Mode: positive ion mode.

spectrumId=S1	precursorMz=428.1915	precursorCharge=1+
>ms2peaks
{"mz": 393.1557, "int": 999} [C20H25O8+ (H2O + NH3 lost)]
{"mz": 393.1174, "int": 973}
{"mz": 375.1449, "int": 839} [C20H23O7+ (2 H2O + NH3 lost)]
{"mz": 347.1126, "int": 704} [C18H19O7+ (C2H11NO2 lost)]
{"mz": 347.1500, "int": 693} [C19H23O6+ (CH7NO3 lost)]
{"mz": 329.1392, "int": 652} [C19H21O5+ (CH9NO4 lost)]
{"mz": 365.1234, "int": 616} [C18H21O8+ (C2H9NO lost)]
{"mz": 375.1066, "int": 572}
{"mz": 411.1282, "int": 554}
{"mz": 329.1021, "int": 443} [C18H17O6+ (C2H13NO3 lost)]
Assignment: Composition C20H30NO9+; not identified further. tR 255 s.

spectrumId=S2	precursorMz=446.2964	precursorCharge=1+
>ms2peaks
{"mz": 103.0758, "int": 999} [C5H11O2+]
{"mz": 89.0603, "int": 877} [C4H9O2+]
{"mz": 133.0862, "int": 627}
{"mz": 147.1018, "int": 385} [C7H15O3+]
{"mz": 411.1197, "int": 232}
{"mz": 365.1227, "int": 223}
{"mz": 393.1552, "int": 219}
{"mz": 365.1607, "int": 160}
{"mz": 375.1455, "int": 160}
{"mz": 347.1495, "int": 160}
Assignment: C19H44NO10+; most likely C19H40O10 as [M+NH4]+. No structure assigned. Likely class: Organooxygen compounds. tR 264 s.
Ranked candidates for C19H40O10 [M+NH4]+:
0.25 nonaethylene glycol monomethyl ether, COCCOCCOCCOCCOCCOCCOCCOCCOCCO
0.75 something else

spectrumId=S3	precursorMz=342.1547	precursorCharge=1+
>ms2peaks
{"mz": 176.0919, "int": 999} [C7H14NO4+ (C9H10O3 lost)]
{"mz": 93.0705, "int": 732} [C7H9+]
{"mz": 163.1329, "int": 714} [C8H19O3+ (C8H5NO4 lost)]
{"mz": 307.1184, "int": 529} [C16H19O6+ (H2O + NH3 lost)]
{"mz": 325.1278, "int": 430}
{"mz": 121.1015, "int": 396}
{"mz": 89.0603, "int": 311} [C4H9O2+]
{"mz": 107.0707, "int": 294} [C4H11O3+]
{"mz": 261.1127, "int": 290} [C15H17O4+ (CH7NO3 lost)]
{"mz": 279.1232, "int": 287} [C15H19O5+ (CH5NO2 lost)]
Assignment: Composition C16H24NO7+; not identified further. tR 251 s.

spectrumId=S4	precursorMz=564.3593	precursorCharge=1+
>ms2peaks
{"mz": 89.0603, "int": 999} [C4H9O2+ (piece *CCOCCO)]
{"mz": 133.0862, "int": 672}
{"mz": 177.1124, "int": 182} [C8H17O4+ (piece *CCOCCOCCOCCO)]
{"mz": 87.0448, "int": 117} [C4H7O2+]
{"mz": 547.3321, "int": 74}
{"mz": 131.0706, "int": 37} [C6H11O3+]
Assignment: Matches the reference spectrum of dodecaethylene glycol. Formula C24H50O13, ion [M+NH4]+, structure OCCOCCOCCOCCOCCOCCOCCOCCOCCOCCOCCOCCO. Stereochemistry is not determined. Belongs to Organic oxygen compounds > Organooxygen compounds. tR 268 s.

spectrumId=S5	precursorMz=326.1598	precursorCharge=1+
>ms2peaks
{"mz": 309.1338, "int": 999} [C16H21O6+ (NH3 lost)]
{"mz": 326.1610, "int": 992} [C16H24NO6+ precursor]
{"mz": 203.1069, "int": 988} [C13H15O2+ (C3H9NO4 lost)]
{"mz": 175.1119, "int": 925} [C12H15O+ (C4H9NO5 lost)]
{"mz": 291.1232, "int": 925} [C16H19O5+ (H2O + NH3 lost)]
{"mz": 308.1142, "int": 499}
{"mz": 245.1175, "int": 443} [C15H17O3+ (CH7NO3 lost)]
{"mz": 263.1276, "int": 394}
{"mz": 308.1503, "int": 354} [C16H22NO5+ (H2O lost)]
{"mz": 273.1124, "int": 321} [C16H17O4+ (2 H2O + NH3 lost)]
Assignment: Composition C16H24NO6+; not identified further. tR 268 s.

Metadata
Source given for the study: environmental samples
Instrument: Q Exactive
Preparation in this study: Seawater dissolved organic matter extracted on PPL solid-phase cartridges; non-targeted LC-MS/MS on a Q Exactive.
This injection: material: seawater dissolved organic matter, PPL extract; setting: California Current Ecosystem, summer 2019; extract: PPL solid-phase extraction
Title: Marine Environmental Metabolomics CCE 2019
